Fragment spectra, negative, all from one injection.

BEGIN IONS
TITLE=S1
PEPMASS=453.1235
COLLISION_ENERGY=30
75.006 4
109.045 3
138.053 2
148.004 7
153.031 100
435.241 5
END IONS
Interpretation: No confident match or formula. Elutes at 1.9 min.

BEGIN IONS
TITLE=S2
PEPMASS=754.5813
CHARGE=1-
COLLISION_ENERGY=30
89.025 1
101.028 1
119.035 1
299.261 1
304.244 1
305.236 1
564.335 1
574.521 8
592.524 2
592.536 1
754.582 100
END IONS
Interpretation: Likely formula C43H81NO9 ([M-H]-, ion C43H80NO9-). Confidence 0.95. Elutes at 1.9 min.
Assigned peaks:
  89.025 C3H5O3-
  119.035 C4H7O4-
  574.521 C37H68NO3-
  754.582 C43H80NO9- (precursor)

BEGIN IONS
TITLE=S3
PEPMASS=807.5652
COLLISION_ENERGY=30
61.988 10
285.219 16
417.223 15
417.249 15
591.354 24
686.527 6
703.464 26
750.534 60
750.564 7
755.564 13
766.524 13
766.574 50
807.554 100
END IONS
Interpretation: Not annotated. Elutes at 1.9 min.

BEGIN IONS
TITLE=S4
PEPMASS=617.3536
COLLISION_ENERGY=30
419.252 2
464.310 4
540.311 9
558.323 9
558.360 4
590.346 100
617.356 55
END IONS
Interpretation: Unknown. Elutes at 1.9 min.

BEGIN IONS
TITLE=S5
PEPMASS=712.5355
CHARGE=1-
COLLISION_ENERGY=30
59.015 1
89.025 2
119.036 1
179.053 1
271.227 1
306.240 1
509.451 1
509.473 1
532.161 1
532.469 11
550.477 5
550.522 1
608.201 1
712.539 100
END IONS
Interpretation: The ion is C40H74NO9-. Likely class: Sphingolipids. Confidence 1.00. Elutes at 1.9 min.
Assigned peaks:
  59.015 C2H3O2-
  89.025 C3H5O3-
  119.036 C4H7O4-
  271.227 C16H31O3-
  532.469 C34H62NO3-
  550.522 C35H68NO3-
  712.539 C40H74NO9- (precursor)

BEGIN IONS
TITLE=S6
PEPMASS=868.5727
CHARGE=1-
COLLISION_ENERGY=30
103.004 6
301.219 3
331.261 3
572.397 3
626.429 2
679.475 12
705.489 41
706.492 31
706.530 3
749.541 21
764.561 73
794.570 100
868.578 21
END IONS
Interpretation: Lipid HexCer 37:2;O3 (C43H81NO9, [M+CF3COO]-); chains and positions are not fixed. Another ion of the same compound would help confirm this. Confidence 0.92. Elutes at 1.9 min.
Assigned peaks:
  103.004 C3H3O4-
  794.570 C43H79F3NO8- loss of C2H2O3
  868.578 C45H81F3NO11- (precursor)

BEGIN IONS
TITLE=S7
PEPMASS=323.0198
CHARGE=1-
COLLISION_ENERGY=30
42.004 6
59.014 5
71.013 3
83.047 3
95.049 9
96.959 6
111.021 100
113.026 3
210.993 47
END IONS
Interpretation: The ion is C9H11N2O9S-. Confidence 0.98. Elutes at 1.9 min.
Assigned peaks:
  59.014 C2H3O2-
  95.049 C6H7O-
  96.959 HO4S-
  111.021 C4H3N2O2-
  210.993 C5H7O7S-

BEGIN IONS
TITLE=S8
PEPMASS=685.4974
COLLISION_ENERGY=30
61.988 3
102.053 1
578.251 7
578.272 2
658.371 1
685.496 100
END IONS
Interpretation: Unassigned. Elutes at 2.0 min.

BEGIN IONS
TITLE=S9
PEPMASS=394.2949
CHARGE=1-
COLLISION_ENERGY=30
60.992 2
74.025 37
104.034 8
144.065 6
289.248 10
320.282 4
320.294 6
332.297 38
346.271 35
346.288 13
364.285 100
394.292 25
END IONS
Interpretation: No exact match. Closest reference: FA 18:1 amide of serine ([M-H]- 368.2806), shifted by +26.0157 (+C2H2). So [M-H]- of C23H41NO4. Likely change: C2H2 more (two carbons and a double bond). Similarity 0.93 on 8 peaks. Elutes at 2.0 min.
Assigned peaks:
  60.992 CHO3-
  74.025 C2H4NO2-
  104.034 C3H6NO3-
  320.294 C21H38NO- loss of C2H2O3
  332.297 C22H38NO- loss of CH2O3
  364.285 C22H38NO3- loss of CH2O
  394.292 C23H40NO4- (precursor)

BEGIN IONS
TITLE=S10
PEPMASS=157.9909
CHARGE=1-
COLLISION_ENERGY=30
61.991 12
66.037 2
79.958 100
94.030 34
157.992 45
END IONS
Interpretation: The ion is C5H4NO3S-. Confidence 0.99. Elutes at 2.1 min.
Assigned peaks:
  94.030 C5H4NO- loss of O2S
  157.992 C5H4NO3S- (precursor)

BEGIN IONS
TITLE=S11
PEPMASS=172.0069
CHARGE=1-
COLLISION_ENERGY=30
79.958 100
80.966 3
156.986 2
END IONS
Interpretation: Likely formula C6H7NO3S ([M-H]-, ion C6H6NO3S-). Confidence 0.98. Elutes at 2.1 min.
Structure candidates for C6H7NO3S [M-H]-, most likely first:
  Metanilic acid, Nc1cccc(S(=O)(=O)O)c1 (31%)
  Sulfanilic acid, Nc1ccc(S(=O)(=O)O)cc1 (17%)
  Aniline-2-sulfonic acid, Nc1ccccc1S(=O)(=O)O (11%)
  7-azabicyclo[2.2.1]hepta-2,5-diene-2-sulfonic acid, O=S(=O)(O)C1=CC2C=CC1N2 (3%)
  not listed (38%)

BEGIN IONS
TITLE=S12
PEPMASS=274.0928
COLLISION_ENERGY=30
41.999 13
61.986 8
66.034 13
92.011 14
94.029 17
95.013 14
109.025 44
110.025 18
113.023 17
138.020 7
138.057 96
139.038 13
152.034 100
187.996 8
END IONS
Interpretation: No confident match or formula. Elutes at 2.2 min.

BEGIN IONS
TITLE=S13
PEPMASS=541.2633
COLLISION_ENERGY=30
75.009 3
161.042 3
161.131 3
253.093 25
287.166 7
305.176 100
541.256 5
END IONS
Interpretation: Not annotated. Elutes at 2.2 min.

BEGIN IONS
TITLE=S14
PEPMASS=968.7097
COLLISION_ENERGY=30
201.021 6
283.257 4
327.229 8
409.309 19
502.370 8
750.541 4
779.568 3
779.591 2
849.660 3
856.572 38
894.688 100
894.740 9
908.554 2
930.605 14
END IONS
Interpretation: Unassigned. Elutes at 2.2 min.

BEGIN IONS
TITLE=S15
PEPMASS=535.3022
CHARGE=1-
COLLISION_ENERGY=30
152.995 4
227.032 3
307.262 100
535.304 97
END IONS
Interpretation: LPG 20:2, C26H49O9P, [M-H]-; lysophosphatidylglycerol by its class-specific fragments. The chain is known only by its carbons and double bonds. Elutes at 2.3 min.
Assigned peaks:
  152.995 C3H6O5P-
  307.262 C20H35O2-
  535.304 C26H48O9P- (precursor)

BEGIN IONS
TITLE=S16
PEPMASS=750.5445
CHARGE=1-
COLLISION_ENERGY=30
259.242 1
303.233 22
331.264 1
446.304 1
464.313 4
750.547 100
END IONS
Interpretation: Likely formula C43H78NO7P ([M-H]-, ion C43H77NO7P-). Confidence 0.98. Elutes at 2.3 min.
Assigned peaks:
  303.233 C20H31O2-
  331.264 C22H35O2-
  464.313 C23H47NO6P-
  750.547 C43H77NO7P- (precursor)

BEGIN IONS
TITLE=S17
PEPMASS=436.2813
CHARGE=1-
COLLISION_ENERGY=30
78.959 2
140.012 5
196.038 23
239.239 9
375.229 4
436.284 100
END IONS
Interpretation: The ion is C21H43NO6P-. Confidence 1.00. Elutes at 2.3 min.
Assigned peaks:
  78.959 O3P-
  140.012 C2H7NO4P-
  239.239 C16H31O-
  375.229 C19H36O5P- loss of C2H7NO
  436.284 C21H43NO6P- (precursor)

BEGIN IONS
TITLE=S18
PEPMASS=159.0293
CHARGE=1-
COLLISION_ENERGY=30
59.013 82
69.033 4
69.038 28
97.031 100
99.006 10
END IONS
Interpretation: The ion is C6H7O5-. Confidence 1.00. Elutes at 2.3 min.
Assigned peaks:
  59.013 C2H3O2-
  69.033 C4H5O- loss of C2H2O4
  97.031 C5H5O2- loss of CH2O3

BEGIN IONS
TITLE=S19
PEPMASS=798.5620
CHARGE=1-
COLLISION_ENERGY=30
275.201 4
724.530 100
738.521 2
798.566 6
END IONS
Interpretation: The ion is C44H81NO9P-. Confidence 0.97. Elutes at 2.3 min.
Assigned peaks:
  275.201 C18H27O2-
  798.566 C44H81NO9P- (precursor)

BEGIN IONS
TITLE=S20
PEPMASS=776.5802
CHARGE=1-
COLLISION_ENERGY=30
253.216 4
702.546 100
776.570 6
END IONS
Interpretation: Likely formula C40H80NO7P ([M+CH3COO]-, ion C42H83NO9P-). Confidence 0.92. Elutes at 2.4 min.

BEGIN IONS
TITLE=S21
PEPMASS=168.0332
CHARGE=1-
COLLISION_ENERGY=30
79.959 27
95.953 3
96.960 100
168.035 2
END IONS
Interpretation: Likely formula C4H11NO4S ([M-H]-, ion C4H10NO4S-). Likely class: Organic sulfuric acids and derivatives. Confidence 1.00. Elutes at 2.4 min.
Structure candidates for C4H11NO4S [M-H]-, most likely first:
  [2-(dimethylamino)ethoxy]sulfonic acid, CN(C)CCOS(=O)(=O)O (18%)
  2-(ethylamino)ethyl hydrogen sulfate, CCNCCOS(=O)(=O)O (7%)
  (2-amino-2-methylpropyl) hydrogen sulfate, CC(C)(N)COS(=O)(=O)O (3%)
  not listed (72%)
Assigned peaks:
  96.960 HO4S- loss of C4H9N
  168.035 C4H10NO4S- (precursor)

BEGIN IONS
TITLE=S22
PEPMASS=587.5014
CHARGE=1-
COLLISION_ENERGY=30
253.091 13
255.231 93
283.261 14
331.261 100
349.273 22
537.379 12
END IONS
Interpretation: The ion is C38H67O4-. Confidence 0.98. Elutes at 2.4 min.
Assigned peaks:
  255.231 C16H31O2-
  283.261 C18H35O2-
  331.261 C22H35O2-
  349.273 C22H37O3-

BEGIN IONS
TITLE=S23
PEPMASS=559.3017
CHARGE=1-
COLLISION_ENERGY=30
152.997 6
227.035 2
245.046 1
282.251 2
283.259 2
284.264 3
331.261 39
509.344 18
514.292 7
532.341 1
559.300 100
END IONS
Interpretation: LPG 22:4, C28H49O9P, [M-H]-; lysophosphatidylglycerol by its class-specific fragments. Elutes at 2.5 min.
Assigned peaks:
  331.261 C22H35O2-
  559.300 C28H48O9P- (precursor)

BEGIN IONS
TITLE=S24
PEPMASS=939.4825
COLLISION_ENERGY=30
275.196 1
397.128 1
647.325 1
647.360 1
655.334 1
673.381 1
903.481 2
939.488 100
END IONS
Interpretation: Not annotated. Elutes at 2.6 min.

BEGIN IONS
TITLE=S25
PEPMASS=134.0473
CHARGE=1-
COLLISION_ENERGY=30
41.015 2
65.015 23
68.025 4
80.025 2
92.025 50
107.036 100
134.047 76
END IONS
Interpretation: Adenine, C5H5N5, [M-H]-, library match (level 2). SMILES [nH]1cnc2c(N)ncnc12. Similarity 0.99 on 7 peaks. Elutes at 2.6 min.
Assigned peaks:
  65.015 C3HN2- loss of C2H3N3
  80.025 C3H2N3- loss of C2H2N2
  92.025 C4H2N3- loss of CH2N2
  107.036 C4H3N4- loss of HCN
  134.047 C5H4N5- (precursor)

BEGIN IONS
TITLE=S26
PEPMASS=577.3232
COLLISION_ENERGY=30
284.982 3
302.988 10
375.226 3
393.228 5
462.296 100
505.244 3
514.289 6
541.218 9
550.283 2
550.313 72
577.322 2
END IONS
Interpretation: No confident match or formula. Elutes at 2.6 min.

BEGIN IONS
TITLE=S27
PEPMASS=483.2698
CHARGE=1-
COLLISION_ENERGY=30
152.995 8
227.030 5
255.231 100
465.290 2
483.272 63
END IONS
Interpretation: Level 3: LPG 16:0 | C22H45O9P | [M-H]-. Branching and the place of the chain on the backbone are not determined. Elutes at 2.6 min.
Assigned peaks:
  152.995 C3H6O5P-
  227.030 C6H12O7P-
  255.231 C16H31O2-
  483.272 C22H44O9P- (precursor)

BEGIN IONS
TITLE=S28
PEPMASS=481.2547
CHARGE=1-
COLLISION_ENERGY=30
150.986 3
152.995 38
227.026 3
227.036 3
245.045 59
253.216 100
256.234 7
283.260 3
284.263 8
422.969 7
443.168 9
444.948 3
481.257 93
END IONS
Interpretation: Fragments are those of a lysophosphatidylglycerol. Mass fits LPG 16:1, C22H43O9P, as [M-H]-. The chain is known only by its carbons and double bonds. Elutes at 2.7 min.
Assigned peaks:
  152.995 C3H6O5P-
  253.216 C16H29O2-
  481.257 C22H42O9P- (precursor)

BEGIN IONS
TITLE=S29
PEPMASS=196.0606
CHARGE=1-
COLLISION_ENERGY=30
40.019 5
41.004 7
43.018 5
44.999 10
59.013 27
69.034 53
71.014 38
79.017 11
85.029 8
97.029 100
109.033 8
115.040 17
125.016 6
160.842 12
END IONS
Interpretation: The ion is C9H10NO4-. Confidence 0.90. Elutes at 2.7 min.
Assigned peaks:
  40.019 C2H2N-
  41.004 C2HO-
  43.018 C2H3O-
  44.999 CHO2-
  59.013 C2H3O2-
  69.034 C4H5O-
  71.014 C3H3O2-
  85.029 C4H5O2-
  97.029 C5H5O2- loss of C4H5NO2
  115.040 C5H7O3- loss of C4H3NO

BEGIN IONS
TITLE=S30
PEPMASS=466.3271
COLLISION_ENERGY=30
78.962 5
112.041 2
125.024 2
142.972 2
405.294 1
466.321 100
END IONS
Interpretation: Unknown. Elutes at 2.7 min.

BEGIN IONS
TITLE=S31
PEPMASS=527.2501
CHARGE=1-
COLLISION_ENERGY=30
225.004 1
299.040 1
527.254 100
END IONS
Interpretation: Lipid SQMG 14:0 (C23H44O11S, [M-H]-); chains and positions are not fixed. Confidence 0.96. Elutes at 2.7 min.
Assigned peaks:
  225.004 C9H5O7-
  527.254 C23H43O11S- (precursor)

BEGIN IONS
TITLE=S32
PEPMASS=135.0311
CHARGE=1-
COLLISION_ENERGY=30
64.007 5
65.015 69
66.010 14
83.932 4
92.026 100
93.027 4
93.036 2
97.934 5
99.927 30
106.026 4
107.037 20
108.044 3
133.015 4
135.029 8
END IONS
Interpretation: Likely formula C5H4N4O ([M-H]-, ion C5H3N4O-). Likely class: Imidazopyrimidines. Confidence 0.96. Elutes at 2.7 min.
Structure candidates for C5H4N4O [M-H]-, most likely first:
  Hypoxanthine, Oc1ncnc2nc[nH]c12 (25%)
  Allopurinol, Oc1ncnc2n[nH]cc12 (16%)
  2-Hydroxypurine, O=c1ncc2[nH]cnc2[nH]1 (5%)
  not listed (54%)
Assigned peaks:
  65.015 C3HN2- loss of C2H2N2O
  92.026 C4H2N3- loss of HNCO
  107.037 C4H3N4- loss of CO

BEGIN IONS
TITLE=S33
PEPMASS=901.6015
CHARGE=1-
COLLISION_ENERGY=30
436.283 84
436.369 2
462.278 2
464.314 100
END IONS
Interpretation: The ion is C44H91N2O12P2-. Another ion of the same compound would help confirm this. Confidence 0.98. Elutes at 3.0 min.

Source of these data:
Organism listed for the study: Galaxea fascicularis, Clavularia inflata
Instrument: ABI Sciex 6600 TripleTOF
Preparation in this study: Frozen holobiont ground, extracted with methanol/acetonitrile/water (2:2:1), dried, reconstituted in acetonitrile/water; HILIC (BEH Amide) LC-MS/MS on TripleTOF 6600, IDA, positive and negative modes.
Time: 72 h
Treatment: control (27 °C)
Method: HILIC, negative mode
Material: whole coral holobiont
Data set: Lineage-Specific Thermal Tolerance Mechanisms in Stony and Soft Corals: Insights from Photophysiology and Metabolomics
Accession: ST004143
